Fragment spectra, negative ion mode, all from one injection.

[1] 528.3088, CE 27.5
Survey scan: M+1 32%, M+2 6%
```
[224.070] 13 (C7H15NO5P-)
[242.080] 5 (C7H17NO6P-)
[259.243] 10 (C19H31-)
[303.233] 100 (C20H31O2-)
```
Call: Ion formula C27H47NO7P-; adduct and structure open. Class: Glycerophospholipids. Elutes at 152 s.

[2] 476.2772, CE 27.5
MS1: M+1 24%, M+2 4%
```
[196.039] 9 (C5H11NO5P-)
[279.233] 100 (C18H31O2- loss of C5H12NO5P)
[476.278] 6 (C23H43NO7P- precursor)
```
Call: LPE 18:2, C23H44NO7P, [M-H]-; lysophosphatidylethanolamine by its class-specific fragments. Double-bond position and branching are not determined. Elutes at 166 s.

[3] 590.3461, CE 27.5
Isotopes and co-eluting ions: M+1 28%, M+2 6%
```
[305.249] 100 (C20H33O2-)
[530.325] 9 (C27H49NO7P- loss of C2H4O2)
```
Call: LPC 20:3, C28H52NO7P, [M+HCOO]-; lysophosphatidylcholine by its class-specific fragments. The chain is known only by its carbons and double bonds. Elutes at 168 s.

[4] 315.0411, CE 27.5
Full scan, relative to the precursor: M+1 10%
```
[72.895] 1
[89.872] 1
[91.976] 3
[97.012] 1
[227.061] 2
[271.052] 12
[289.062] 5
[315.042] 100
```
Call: Not annotated. Elutes at 183 s.

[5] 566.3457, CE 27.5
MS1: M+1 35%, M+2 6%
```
[281.249] 100 (C18H33O2-)
[506.325] 9 (C25H49NO7P- loss of C2H4O2)
```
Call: Ion C27H53NO9P-, likely [M+HCOO]- of C26H52NO7P; structure open. Class: Glycerophospholipids. Elutes at 186 s.

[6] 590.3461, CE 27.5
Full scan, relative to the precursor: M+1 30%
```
[91.976] 7
[224.070] 9 (C7H15NO5P-)
[305.249] 100 (C20H33O2-)
[530.325] 18 (C27H49NO7P- loss of C2H4O2)
```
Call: Level 3: LPC 20:3 | C28H52NO7P | [M+HCOO]-. Double-bond position and branching are not determined. Elutes at 189 s.

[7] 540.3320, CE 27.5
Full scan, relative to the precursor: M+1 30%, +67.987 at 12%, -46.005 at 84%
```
[91.972] 10
[91.978] 12
[111.987] 7
[255.233] 100 (C16H31O2-)
[480.308] 19 (C23H47NO7P- loss of C2H4O2)
[538.594] 9
```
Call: LPC 16:0, C24H50NO7P, [M+HCOO]-; lysophosphatidylcholine by its class-specific fragments. Elutes at 223 s.

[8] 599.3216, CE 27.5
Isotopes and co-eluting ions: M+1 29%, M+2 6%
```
[57.992] 10
[75.890] 12
[91.977] 43
[152.997] 54 (C3H6O5P-)
[181.002] 20
[241.012] 43 (C6H10O8P-)
[283.265] 100 (C18H35O2-)
[315.047] 15
[329.931] 14
[354.320] 16
[486.676] 16
[594.532] 18
[599.322] 82 (C27H52O12P- precursor)
```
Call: Lipid: LPI 18:0 (C27H53O12P, [M-H]-). Branching and the place of the chain on the backbone are not determined. Elutes at 226 s.

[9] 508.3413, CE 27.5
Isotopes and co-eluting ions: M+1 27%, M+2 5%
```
[283.264] 100 (C18H35O2-)
```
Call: Ion C25H51NO7P-, likely [M-H]- of C25H52NO7P; structure open. Class: Glycerophospholipids. Elutes at 233 s.
Chance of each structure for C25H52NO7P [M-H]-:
CCCCCCCCCCCCCCCCCC(=O)OCC(O)COP(=O)(O)OCCN(C)C: 0.47
something else: 0.53

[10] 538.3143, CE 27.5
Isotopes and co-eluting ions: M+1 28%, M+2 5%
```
[152.997] 6 (C3H6O5P-)
[254.043] 5 (C7H13NO7P-)
[283.264] 100 (C18H35O2-)
[538.315] 10 (C25H49NO9P- precursor)
```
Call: Ion formula C25H49NO9P-; adduct and structure open. Class: Glycerophospholipids. Elutes at 246 s.

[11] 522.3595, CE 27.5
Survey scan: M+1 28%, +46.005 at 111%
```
[91.975] 7
[224.070] 11 (C7H15NO5P-)
[297.280] 100 (C19H37O2-)
[522.363] 6 (C26H53NO7P- precursor)
```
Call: Ion C26H53NO7P-, likely [M-H]- of C26H54NO7P; structure open. Class: Glycerophospholipids. Elutes at 264 s.

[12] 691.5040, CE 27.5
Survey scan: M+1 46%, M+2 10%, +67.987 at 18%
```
[74.918] 4
[78.960] 16 (O3P-)
[91.974] 16
[168.044] 41 (C4H11NO4P-)
[223.972] 5
[612.110] 5
[615.973] 5
[631.483] 100 (C34H68N2O6P- loss of C2H4O2)
```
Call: Level 3: SM 30:1;O2 | C35H71N2O6P | [M+HCOO]-. Only the total of carbons and double bonds is known. Elutes at 342 s.

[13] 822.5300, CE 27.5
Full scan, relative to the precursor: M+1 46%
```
[91.974] 100
[166.868] 24
[227.202] 81 (C14H27O2-)
[283.242] 49 (C21H31-)
[303.232] 36 (C20H31O2-)
[327.233] 71
```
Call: Ion C45H77NO10P-, likely [M+HCOO]- of C44H76NO8P; structure open. Class: Glycerophospholipids. Elutes at 419 s.

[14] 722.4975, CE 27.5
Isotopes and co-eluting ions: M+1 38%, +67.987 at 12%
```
[91.976] 24
[168.045] 5 (C11H6NO-)
[199.171] 100 (C12H23O2-)
[227.202] 70 (C14H27O2-)
[255.233] 58 (C16H31O2-)
[340.019] 5
[480.307] 5
[662.482] 8 (C35H69NO8P- loss of C2H4O2)
```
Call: Level 3: PC 28:0 | C36H72NO8P | [M+HCOO]-. Elutes at 422 s.

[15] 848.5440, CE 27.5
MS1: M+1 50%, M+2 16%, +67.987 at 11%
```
[59.014] 8 (C2H3O2-)
[91.972] 21
[91.978] 16
[253.218] 100 (C16H29O2-)
[283.244] 53 (C21H31-)
[327.233] 71
[330.737] 12
[497.060] 13
[602.663] 12
[631.100] 13
[728.430] 14
[735.618] 13
```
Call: Ion C47H79NO10P-, likely [M+HCOO]- of C46H78NO8P; structure open. Class: Glycerophospholipids. Elutes at 425 s.

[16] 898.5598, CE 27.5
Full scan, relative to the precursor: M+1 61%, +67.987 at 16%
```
[91.978] 29
[259.245] 8 (C19H31-)
[283.242] 10
[303.232] 100 (C20H31O2-)
[327.233] 28
[363.195] 9
[382.456] 8
[421.875] 9
[472.350] 8
[734.028] 8
```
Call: Ion C51H81NO10P-, likely [M+HCOO]- of C50H80NO8P; structure open. Class: Glycerophospholipids. Elutes at 428 s.

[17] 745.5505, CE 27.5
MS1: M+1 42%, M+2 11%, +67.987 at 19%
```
[78.959] 10 (O3P-)
[168.044] 41 (C4H11NO4P-)
[685.529] 100 (C38H74N2O6P- loss of C2H4O2)
```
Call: sphingomyelin; SM 34:2;O2; C39H77N2O6P; [M+HCOO]-. Sum composition; the individual chains are not resolved. Elutes at 431 s.

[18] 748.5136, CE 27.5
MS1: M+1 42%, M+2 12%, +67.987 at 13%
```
[57.012] 7
[61.928] 6
[67.941] 7
[91.976] 32
[107.911] 7
[168.044] 14 (C4H11NO4P-)
[199.171] 87 (C12H23O2-)
[227.202] 71 (C14H27O2-)
[253.218] 100 (C16H29O2-)
[281.249] 73 (C18H33O2-)
[397.384] 8 (C29H49-)
[688.518] 12
```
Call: Ion C39H75NO10P-, likely [M+HCOO]- of C38H74NO8P; structure open. Class: Glycerophospholipids. Elutes at 431 s.

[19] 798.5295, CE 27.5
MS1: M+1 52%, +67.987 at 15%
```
[91.973] 12
[227.202] 44 (C14H27O2-)
[279.233] 5 (C18H31O2-)
[303.233] 100 (C20H31O2-)
[452.280] 6 (C21H43NO7P-)
```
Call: Ion C43H77NO10P-, likely [M+HCOO]- of C42H76NO8P; structure open. Class: Glycerophospholipids. Elutes at 434 s.

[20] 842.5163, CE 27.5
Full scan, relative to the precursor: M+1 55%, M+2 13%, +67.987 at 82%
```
[87.994] 10
[91.974] 34
[112.987] 100 (C2H2NaO4-)
[167.974] 9
[240.101] 11
[580.251] 12
[726.637] 11
```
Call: Ion formula C42H78NNaO12P-; adduct and structure open. Another ion of the same compound would help confirm this. Elutes at 449 s.

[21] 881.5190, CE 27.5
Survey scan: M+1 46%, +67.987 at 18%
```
[61.066] 20 (C3H9O-)
[91.978] 82
[98.996] 22
[143.970] 23 (C4O6-•)
[152.003] 25
[152.998] 55
[169.867] 25
[223.004] 27
[241.013] 100 (C6H10O8P-)
[255.234] 81 (C16H31O2-)
[283.243] 36 (C21H31-)
[327.235] 62 (C22H31O2-)
[391.226] 58 (C19H36O6P-)
[553.278] 43 (C25H46O11P-)
[749.569] 28
[881.522] 89 (C47H78O13P- precursor)
```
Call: Level 3: PI 16:0_22:6 | C47H79O13P | [M-H]-. Elutes at 451 s.

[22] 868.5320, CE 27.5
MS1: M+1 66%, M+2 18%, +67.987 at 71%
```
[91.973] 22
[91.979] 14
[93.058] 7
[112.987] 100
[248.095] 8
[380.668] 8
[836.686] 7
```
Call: Ion formula C44H80NNaO12P-; adduct and structure open. Another ion of the same compound would help confirm this. Elutes at 460 s.

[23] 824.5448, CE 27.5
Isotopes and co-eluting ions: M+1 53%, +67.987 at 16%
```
[91.977] 26
[253.217] 21 (C16H29O2-)
[255.234] 49 (C16H31O2-)
[257.227] 15 (C19H29-)
[301.218] 100 (C20H29O2-)
[303.233] 54 (C20H31O2-)
[329.251] 8 (C22H33O2-)
[431.527] 8
[452.274] 8
[764.523] 11 (C43H75NO8P- loss of C2H4O2)
```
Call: phosphatidylcholine; PC 36:5; C44H78NO8P; [M+HCOO]-. Elutes at 466 s.

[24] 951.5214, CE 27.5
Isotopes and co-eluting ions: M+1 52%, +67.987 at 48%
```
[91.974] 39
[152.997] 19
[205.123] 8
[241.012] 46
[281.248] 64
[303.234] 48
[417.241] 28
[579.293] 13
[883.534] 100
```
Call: [M-H+HCOONa]- of PI 38:5, C47H81O13P. Another ion of the same compound would help confirm this. Elutes at 479 s.

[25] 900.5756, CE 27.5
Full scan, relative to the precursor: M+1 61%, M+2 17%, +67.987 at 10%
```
[69.903] 6
[91.972] 24
[91.978] 21
[137.931] 10
[174.101] 8
[259.243] 10 (C19H31-)
[285.258] 9 (C21H33-)
[303.233] 100 (C20H31O2-)
[329.249] 28 (C22H33O2-)
```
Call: Ion C51H83NO10P-, likely [M+HCOO]- of C50H82NO8P; structure open. Class: Glycerophospholipids. Elutes at 479 s.

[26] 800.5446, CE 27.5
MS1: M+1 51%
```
[91.976] 23
[168.044] 9 (C4H11NO4P-)
[224.070] 5 (C7H15NO5P-)
[227.202] 7 (C14H27O2-)
[232.091] 5
[253.218] 39 (C16H29O2-)
[255.233] 39 (C16H31O2-)
[277.217] 87 (C18H29O2-)
[279.233] 100 (C18H31O2-)
[305.218] 5
[305.248] 17 (C20H33O2-)
[364.699] 4
[480.305] 7
[740.525] 9 (C41H75NO8P- loss of C2H4O2)
```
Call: phosphatidylcholine; PC 34:3; C42H78NO8P; [M+HCOO]-. Sum composition; the individual chains are not resolved. Elutes at 482 s.

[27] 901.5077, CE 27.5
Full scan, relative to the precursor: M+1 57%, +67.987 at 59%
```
[91.975] 58
[91.980] 18
[201.997] 13
[241.012] 33
[255.233] 35 (C16H31O2-)
[279.233] 28
[303.234] 25
[304.237] 15
[329.247] 16 (C20H34NaO2-)
[330.250] 13
[391.228] 23
[499.945] 15
[553.278] 28
[571.287] 13
[600.904] 17
[833.521] 100
```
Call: [M-H+HCOONa]- of PI 34:2, C43H79O13P. Another ion of the same compound would help confirm this. Elutes at 487 s.

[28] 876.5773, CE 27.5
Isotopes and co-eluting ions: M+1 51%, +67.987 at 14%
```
[91.974] 48
[97.893] 10
[175.959] 10
[180.822] 10
[232.961] 11
[281.275] 11
[297.961] 13
[303.233] 100 (C20H31O2-)
[305.249] 81 (C20H33O2-)
[660.412] 13
[716.015] 11
```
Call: Ion C49H83NO10P-, likely [M+HCOO]- of C48H82NO8P; structure open. Class: Glycerophospholipids. Elutes at 488 s.

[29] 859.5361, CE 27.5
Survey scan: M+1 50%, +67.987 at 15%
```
[78.959] 9 (O3P-)
[91.975] 25
[112.013] 7
[121.895] 7
[152.997] 33 (C3H6O5P-)
[223.002] 14 (C6H8O7P-)
[241.012] 62 (C6H10O8P-)
[247.229] 7 (C14H31O3-)
[259.022] 8 (C6H12O9P-)
[279.233] 93 (C18H31O2-)
[281.249] 100 (C18H33O2-)
[287.160] 6
[297.037] 13
[324.320] 6
[417.241] 36 (C21H38O6P-)
[579.293] 39 (C27H48O11P-)
[584.892] 7
[859.536] 67 (C45H80O13P- precursor)
```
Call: PI 18:1_18:2, C45H81O13P, [M-H]-; phosphatidylinositol by its class-specific fragments. Chain lengths come from the fragments; sn-positions and double-bond positions are open. Elutes at 493 s.

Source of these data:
MS platform: Thermo Q Exactive Orbitrap
Run type: pooled QC
Run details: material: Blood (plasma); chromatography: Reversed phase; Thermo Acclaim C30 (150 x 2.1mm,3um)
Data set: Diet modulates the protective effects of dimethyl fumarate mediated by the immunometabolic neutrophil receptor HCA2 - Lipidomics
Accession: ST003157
